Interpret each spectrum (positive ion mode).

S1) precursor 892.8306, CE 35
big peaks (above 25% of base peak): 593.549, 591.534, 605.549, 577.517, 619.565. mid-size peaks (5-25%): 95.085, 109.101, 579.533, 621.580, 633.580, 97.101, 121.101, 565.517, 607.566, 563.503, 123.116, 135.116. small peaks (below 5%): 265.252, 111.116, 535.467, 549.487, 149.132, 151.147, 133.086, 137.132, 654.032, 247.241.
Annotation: Lipid: TG 53:1 (C56H106O6, [M+NH4]+). Retention 13.6 min.
Annotated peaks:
- m/z 633.580 C41H77O4+
- m/z 621.580 C40H77O4+
- m/z 619.565 C40H75O4+
- m/z 607.566 C39H75O4+
- m/z 605.549 C39H73O4+
- m/z 593.549 C38H73O4+
- m/z 591.534 C38H71O4+
- m/z 579.533 C37H71O4+
- m/z 577.517 C37H69O4+
- m/z 565.517 C36H69O4+
- m/z 563.503 C36H67O4+
- m/z 265.252 C18H33O+
- m/z 135.116 C10H15+
- m/z 123.116 C9H15+
- m/z 121.101 C9H13+
- m/z 111.116 C8H15+
- m/z 109.101 C8H13+
- m/z 97.101 C7H13+
- m/z 95.085 C7H11+

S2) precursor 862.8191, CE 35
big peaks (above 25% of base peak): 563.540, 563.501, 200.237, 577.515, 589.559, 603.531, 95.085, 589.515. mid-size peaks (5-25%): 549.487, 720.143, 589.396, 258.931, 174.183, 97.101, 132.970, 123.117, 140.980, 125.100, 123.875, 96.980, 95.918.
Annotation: The ion is C55H108NO5+. Confidence 0.91. Retention 13.6 min.
Annotated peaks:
- m/z 577.515 C37H69O4+
- m/z 563.540 C37H71O3+
- m/z 563.501 C36H67O4+
- m/z 549.487 C35H65O4+
- m/z 200.237 C13H30N+
- m/z 123.117 C9H15+
- m/z 97.101 C7H13+
- m/z 95.085 C7H11+

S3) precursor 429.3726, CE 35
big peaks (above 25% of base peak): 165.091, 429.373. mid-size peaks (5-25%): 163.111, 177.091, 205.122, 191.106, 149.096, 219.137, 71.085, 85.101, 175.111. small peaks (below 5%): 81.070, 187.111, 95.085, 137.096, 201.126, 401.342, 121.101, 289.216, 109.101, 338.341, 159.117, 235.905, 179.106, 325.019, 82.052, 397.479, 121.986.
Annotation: The ion is C29H49O2+. Confidence 0.98. Retention 13.6 min.
Annotated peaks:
- m/z 429.373 C29H49O2+ (precursor)
- m/z 219.137 C14H19O2+
- m/z 205.122 C13H17O2+
- m/z 201.126 C14H17O+
- m/z 191.106 C12H15O2+
- m/z 187.111 C13H15O+
- m/z 177.091 C11H13O2+
- m/z 175.111 C12H15O+
- m/z 165.091 C10H13O2+
- m/z 163.111 C11H15O+
- m/z 149.096 C10H13O+
- m/z 137.096 C9H13O+
- m/z 95.085 C7H11+
- m/z 85.101 C6H13+
- m/z 81.070 C6H9+
- m/z 71.085 C5H11+

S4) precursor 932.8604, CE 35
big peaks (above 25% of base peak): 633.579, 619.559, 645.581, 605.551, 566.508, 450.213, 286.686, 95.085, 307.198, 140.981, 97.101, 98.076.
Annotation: The ion is C59H114NO6+. Class: Glycerolipids. Confidence 1.00. Retention 13.6 min.
Annotated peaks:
- m/z 645.581 C42H77O4+
- m/z 633.579 C41H77O4+
- m/z 605.551 C39H73O4+
- m/z 97.101 C7H13+
- m/z 95.085 C7H11+

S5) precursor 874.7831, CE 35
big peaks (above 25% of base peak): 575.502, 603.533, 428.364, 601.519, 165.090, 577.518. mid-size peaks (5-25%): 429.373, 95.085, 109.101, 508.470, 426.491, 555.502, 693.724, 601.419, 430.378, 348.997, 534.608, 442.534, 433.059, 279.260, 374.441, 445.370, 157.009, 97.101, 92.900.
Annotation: Level 3: TG 52:3 | C55H100O6 | [M+NH4]+. Retention 13.6 min.
Annotated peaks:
- m/z 693.724 C50H93+
- m/z 603.533 C39H71O4+
- m/z 601.519 C39H69O4+
- m/z 577.518 C37H69O4+
- m/z 575.502 C37H67O4+
- m/z 508.470 C32H62NO3+
- m/z 445.370 C32H47N+•
- m/z 430.378 C29H50O2+•
- m/z 429.373 C29H49O2+
- m/z 428.364 C29H48O2+•
- m/z 165.090 C10H13O2+
- m/z 109.101 C8H13+
- m/z 97.101 C7H13+
- m/z 95.085 C7H11+

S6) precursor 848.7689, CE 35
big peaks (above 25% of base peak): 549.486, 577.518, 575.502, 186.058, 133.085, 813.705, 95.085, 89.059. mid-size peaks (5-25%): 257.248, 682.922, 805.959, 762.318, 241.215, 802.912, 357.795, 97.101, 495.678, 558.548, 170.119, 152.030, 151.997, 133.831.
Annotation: Ion formula probably C53H102NO6+. Retention 13.6 min.
Annotated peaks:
- m/z 577.518 C37H69O4+
- m/z 575.502 C37H67O4+
- m/z 549.486 C35H65O4+
- m/z 241.215 C15H29O2+
- m/z 97.101 C7H13+
- m/z 95.085 C7H11+

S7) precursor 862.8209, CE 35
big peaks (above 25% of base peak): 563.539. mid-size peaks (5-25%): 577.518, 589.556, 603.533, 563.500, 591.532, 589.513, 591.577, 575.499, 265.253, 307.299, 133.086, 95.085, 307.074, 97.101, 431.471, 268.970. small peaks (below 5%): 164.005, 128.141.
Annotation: Ion formula probably C55H108NO5+. Retention 13.6 min.
Annotated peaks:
- m/z 591.532 C38H71O4+
- m/z 589.556 C39H73O3+
- m/z 577.518 C37H69O4+
- m/z 563.539 C37H71O3+
- m/z 563.500 C36H67O4+
- m/z 307.299 C21H39O+
- m/z 97.101 C7H13+
- m/z 95.085 C7H11+

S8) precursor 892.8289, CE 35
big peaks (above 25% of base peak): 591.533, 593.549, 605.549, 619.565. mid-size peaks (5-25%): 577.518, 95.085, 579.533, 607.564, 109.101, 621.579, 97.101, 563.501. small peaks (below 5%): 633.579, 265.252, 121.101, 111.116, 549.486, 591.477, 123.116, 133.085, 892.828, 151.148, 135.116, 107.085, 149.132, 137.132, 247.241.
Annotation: Level 3: TG 53:1 | C56H106O6 | [M+NH4]+. Sum composition; the individual chains are not resolved. Retention 13.6 min.
Annotated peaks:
- m/z 892.828 C56H110NO6+ (precursor)
- m/z 633.579 C41H77O4+
- m/z 621.579 C40H77O4+
- m/z 619.565 C40H75O4+
- m/z 607.564 C39H75O4+
- m/z 605.549 C39H73O4+
- m/z 593.549 C38H73O4+
- m/z 591.533 C38H71O4+
- m/z 579.533 C37H71O4+
- m/z 577.518 C37H69O4+
- m/z 563.501 C36H67O4+
- m/z 265.252 C18H33O+
- m/z 121.101 C9H13+
- m/z 109.101 C8H13+
- m/z 97.101 C7H13+
- m/z 95.085 C7H11+

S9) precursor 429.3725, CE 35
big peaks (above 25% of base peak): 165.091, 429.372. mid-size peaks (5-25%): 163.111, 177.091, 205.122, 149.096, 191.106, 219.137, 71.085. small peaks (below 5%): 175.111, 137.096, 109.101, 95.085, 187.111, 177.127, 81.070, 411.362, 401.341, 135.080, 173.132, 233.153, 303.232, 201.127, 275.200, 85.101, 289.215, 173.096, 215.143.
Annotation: The ion is C29H49O2+. Class: Prenol lipids. Confidence 0.98. Retention 13.6 min.
Annotated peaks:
- m/z 429.372 C29H49O2+ (precursor)
- m/z 219.137 C14H19O2+
- m/z 205.122 C13H17O2+
- m/z 191.106 C12H15O2+
- m/z 177.091 C11H13O2+
- m/z 175.111 C12H15O+
- m/z 165.091 C10H13O2+
- m/z 163.111 C11H15O+
- m/z 149.096 C10H13O+
- m/z 137.096 C9H13O+
- m/z 109.101 C8H13+
- m/z 71.085 C5H11+

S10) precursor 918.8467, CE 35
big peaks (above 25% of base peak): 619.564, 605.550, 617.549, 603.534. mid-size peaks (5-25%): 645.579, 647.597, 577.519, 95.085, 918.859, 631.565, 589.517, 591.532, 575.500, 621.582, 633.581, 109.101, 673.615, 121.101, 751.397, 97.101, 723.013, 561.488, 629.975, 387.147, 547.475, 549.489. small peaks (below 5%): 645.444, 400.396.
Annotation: Level 3: TG 55:2 | C58H108O6 | [M+NH4]+. Retention 13.6 min.
Annotated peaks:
- m/z 647.597 C42H79O4+
- m/z 645.579 C42H77O4+
- m/z 633.581 C41H77O4+
- m/z 631.565 C41H75O4+
- m/z 621.582 C40H77O4+
- m/z 619.564 C40H75O4+
- m/z 617.549 C40H73O4+
- m/z 605.550 C39H73O4+
- m/z 603.534 C39H71O4+
- m/z 591.532 C38H71O4+
- m/z 589.517 C38H69O4+
- m/z 577.519 C37H69O4+
- m/z 575.500 C37H67O4+
- m/z 561.488 C36H65O4+
- m/z 121.101 C9H13+
- m/z 109.101 C8H13+
- m/z 97.101 C7H13+
- m/z 95.085 C7H11+

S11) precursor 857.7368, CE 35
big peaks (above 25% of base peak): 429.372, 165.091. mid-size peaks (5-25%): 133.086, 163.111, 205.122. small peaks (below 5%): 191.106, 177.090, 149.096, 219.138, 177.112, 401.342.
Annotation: The ion is C58H97O4+. Another ion of the same compound would help confirm this. Confidence 0.96. Retention 13.6 min.
Annotated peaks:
- m/z 429.372 C29H49O2+
- m/z 205.122 C13H17O2+
- m/z 165.091 C10H13O2+
- m/z 163.111 C11H15O+

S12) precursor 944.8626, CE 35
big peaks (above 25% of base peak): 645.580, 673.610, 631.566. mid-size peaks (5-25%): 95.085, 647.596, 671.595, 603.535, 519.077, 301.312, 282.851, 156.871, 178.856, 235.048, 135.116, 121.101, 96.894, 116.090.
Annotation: triacylglycerol; TG 57:3; C60H110O6; [M+NH4]+. Retention 13.7 min.
Annotated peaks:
- m/z 673.610 C44H81O4+
- m/z 671.595 C44H79O4+
- m/z 647.596 C42H79O4+
- m/z 645.580 C42H77O4+
- m/z 631.566 C41H75O4+
- m/z 603.535 C39H71O4+
- m/z 135.116 C10H15+
- m/z 121.101 C9H13+
- m/z 95.085 C7H11+

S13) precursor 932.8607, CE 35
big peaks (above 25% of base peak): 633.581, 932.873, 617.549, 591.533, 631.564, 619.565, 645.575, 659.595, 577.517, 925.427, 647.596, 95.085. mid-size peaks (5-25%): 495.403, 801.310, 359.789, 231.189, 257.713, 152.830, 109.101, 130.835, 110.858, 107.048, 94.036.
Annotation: Level 3: TG 56:2 | C59H110O6 | [M+NH4]+. Retention 13.7 min.
Annotated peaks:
- m/z 659.595 C43H79O4+
- m/z 647.596 C42H79O4+
- m/z 633.581 C41H77O4+
- m/z 631.564 C41H75O4+
- m/z 619.565 C40H75O4+
- m/z 617.549 C40H73O4+
- m/z 591.533 C38H71O4+
- m/z 577.517 C37H69O4+
- m/z 495.403 C30H55O5+
- m/z 109.101 C8H13+
- m/z 107.048 C7H7O+
- m/z 95.085 C7H11+

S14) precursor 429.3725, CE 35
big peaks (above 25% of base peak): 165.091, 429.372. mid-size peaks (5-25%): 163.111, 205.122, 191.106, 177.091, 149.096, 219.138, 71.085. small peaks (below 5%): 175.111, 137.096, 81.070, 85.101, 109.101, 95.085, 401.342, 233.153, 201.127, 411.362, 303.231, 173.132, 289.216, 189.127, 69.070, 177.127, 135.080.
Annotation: The ion is C29H49O2+. Confidence 0.99. Retention 13.7 min.
Annotated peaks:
- m/z 429.372 C29H49O2+ (precursor)
- m/z 219.138 C14H19O2+
- m/z 205.122 C13H17O2+
- m/z 191.106 C12H15O2+
- m/z 177.091 C11H13O2+
- m/z 175.111 C12H15O+
- m/z 165.091 C10H13O2+
- m/z 163.111 C11H15O+
- m/z 149.096 C10H13O+
- m/z 137.096 C9H13O+
- m/z 71.085 C5H11+

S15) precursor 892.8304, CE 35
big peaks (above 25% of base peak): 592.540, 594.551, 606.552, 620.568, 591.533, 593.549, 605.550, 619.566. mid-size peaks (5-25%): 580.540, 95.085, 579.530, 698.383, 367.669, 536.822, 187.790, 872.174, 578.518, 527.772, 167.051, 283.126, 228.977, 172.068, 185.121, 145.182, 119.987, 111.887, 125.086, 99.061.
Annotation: triacylglycerol; TG 53:1; C56H106O6; [M+NH4]+. Retention 13.7 min.
Annotated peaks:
- m/z 619.566 C40H75O4+
- m/z 605.550 C39H73O4+
- m/z 593.549 C38H73O4+
- m/z 591.533 C38H71O4+
- m/z 95.085 C7H11+

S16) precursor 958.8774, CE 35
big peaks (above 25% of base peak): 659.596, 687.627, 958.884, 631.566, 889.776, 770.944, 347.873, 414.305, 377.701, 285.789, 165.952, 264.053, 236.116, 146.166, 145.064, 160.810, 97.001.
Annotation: Level 3: TG 58:3 | C61H112O6 | [M+NH4]+. Retention 13.7 min.
Annotated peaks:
- m/z 958.884 C61H116NO6+ (precursor)
- m/z 687.627 C45H83O4+
- m/z 659.596 C43H79O4+
- m/z 631.566 C41H75O4+
- m/z 145.064 C10H9O+

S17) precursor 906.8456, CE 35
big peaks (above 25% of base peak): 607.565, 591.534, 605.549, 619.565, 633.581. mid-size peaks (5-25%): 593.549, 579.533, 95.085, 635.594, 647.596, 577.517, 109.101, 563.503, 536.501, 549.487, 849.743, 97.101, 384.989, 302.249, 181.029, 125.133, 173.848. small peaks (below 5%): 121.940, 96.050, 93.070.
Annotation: Lipid: TG 54:1 (C57H108O6, [M+NH4]+). Retention 13.7 min.
Annotated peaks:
- m/z 647.596 C42H79O4+
- m/z 635.594 C41H79O4+
- m/z 633.581 C41H77O4+
- m/z 619.565 C40H75O4+
- m/z 607.565 C39H75O4+
- m/z 605.549 C39H73O4+
- m/z 593.549 C38H73O4+
- m/z 591.534 C38H71O4+
- m/z 579.533 C37H71O4+
- m/z 577.517 C37H69O4+
- m/z 563.503 C36H67O4+
- m/z 549.487 C35H65O4+
- m/z 536.501 C34H66NO3+
- m/z 125.133 C9H17+
- m/z 109.101 C8H13+
- m/z 97.101 C7H13+
- m/z 95.085 C7H11+

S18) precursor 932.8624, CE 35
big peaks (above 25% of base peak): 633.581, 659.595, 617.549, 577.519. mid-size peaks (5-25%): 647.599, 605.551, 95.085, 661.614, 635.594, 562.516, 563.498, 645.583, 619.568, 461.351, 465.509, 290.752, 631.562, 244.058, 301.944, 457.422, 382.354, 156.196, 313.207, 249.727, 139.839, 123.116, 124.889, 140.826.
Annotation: [M+NH4]+ of TG 56:2, C59H110O6 (rule-based lipid annotation). Retention 13.7 min.
Annotated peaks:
- m/z 659.595 C43H79O4+
- m/z 635.594 C41H79O4+
- m/z 633.581 C41H77O4+
- m/z 631.562 C41H75O4+
- m/z 617.549 C40H73O4+
- m/z 577.519 C37H69O4+
- m/z 562.516 C36H68NO3+
- m/z 123.116 C9H15+
- m/z 95.085 C7H11+

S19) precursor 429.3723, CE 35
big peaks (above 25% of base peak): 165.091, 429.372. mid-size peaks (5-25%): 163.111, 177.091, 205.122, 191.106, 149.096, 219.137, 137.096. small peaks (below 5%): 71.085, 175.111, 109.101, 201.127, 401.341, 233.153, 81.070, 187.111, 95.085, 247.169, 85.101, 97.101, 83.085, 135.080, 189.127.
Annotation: The ion is C29H49O2+. Class: Prenol lipids. May be an in-source fragment. Confidence 0.98. Retention 13.7 min.
Annotated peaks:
- m/z 429.372 C29H49O2+ (precursor)
- m/z 219.137 C14H19O2+
- m/z 205.122 C13H17O2+
- m/z 191.106 C12H15O2+
- m/z 177.091 C11H13O2+
- m/z 175.111 C12H15O+
- m/z 165.091 C10H13O2+
- m/z 163.111 C11H15O+
- m/z 149.096 C10H13O+
- m/z 137.096 C9H13O+
- m/z 71.085 C5H11+

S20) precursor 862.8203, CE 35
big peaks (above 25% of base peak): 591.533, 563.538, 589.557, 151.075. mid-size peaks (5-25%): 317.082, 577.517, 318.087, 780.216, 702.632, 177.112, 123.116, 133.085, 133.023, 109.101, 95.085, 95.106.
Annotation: Ion C55H108NO5+, likely [M+NH4]+ of C55H104O5; structure open. Confidence 1.00. Retention 13.7 min.
Annotated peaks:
- m/z 591.533 C38H71O4+
- m/z 577.517 C37H69O4+
- m/z 563.538 C37H71O3+
- m/z 151.075 C9H11O2+
- m/z 123.116 C9H15+
- m/z 109.101 C8H13+
- m/z 95.085 C7H11+

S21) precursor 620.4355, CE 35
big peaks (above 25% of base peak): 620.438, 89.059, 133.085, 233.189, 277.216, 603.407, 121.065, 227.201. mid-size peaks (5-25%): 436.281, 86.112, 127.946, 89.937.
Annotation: Ion C32H62NO10+, likely [M+NH4]+ of C32H58O10; structure open. Confidence 0.94. Retention 13.7 min.
Annotated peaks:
- m/z 620.438 C32H62NO10+ (precursor)
- m/z 603.407 C32H59O10+ (loss of NH3)
- m/z 277.216 C18H29O2+
- m/z 233.189 C16H25O+
- m/z 121.065 C8H9O+
- m/z 89.059 C4H9O2+
Structure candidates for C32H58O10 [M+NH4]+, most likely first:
- Igepal CA, CC(C)(C)CC(C)(C)c1ccc(OCCOCCOCCOCCOCCOCCOCCOCCOCCO)cc1: 29%
- CCCCCCCCc1ccc(OCCOCCOCCOCCOCCOCCOCCOCCOCCO)cc1: 17%
- CCCCCCCCc1ccccc1OCCOCCOCCOCCOCCOCCOCCOCCOCCO: 3%
- other: 51%

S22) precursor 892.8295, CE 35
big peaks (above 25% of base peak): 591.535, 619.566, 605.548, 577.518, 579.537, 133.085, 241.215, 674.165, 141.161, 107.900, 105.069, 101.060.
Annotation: Ion formula probably C56H110NO6+. Retention 13.7 min.
Annotated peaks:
- m/z 619.566 C40H75O4+
- m/z 605.548 C39H73O4+
- m/z 591.535 C38H71O4+
- m/z 577.518 C37H69O4+
- m/z 241.215 C15H29O2+
- m/z 105.069 C8H9+
- m/z 101.060 C5H9O2+

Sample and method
Species: Homo sapiens
Instrument: Obitrap ID-X Tribrid
Study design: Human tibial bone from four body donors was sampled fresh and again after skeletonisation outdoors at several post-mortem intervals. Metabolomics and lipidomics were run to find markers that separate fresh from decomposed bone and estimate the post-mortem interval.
Time: 219 days post-mortem
Method: reversed-phase C18, positive ESI, lipidomics
Clinical group: deceased body donor
Material: tibial bone
Decomposition stage: Skeletonised
Dataset: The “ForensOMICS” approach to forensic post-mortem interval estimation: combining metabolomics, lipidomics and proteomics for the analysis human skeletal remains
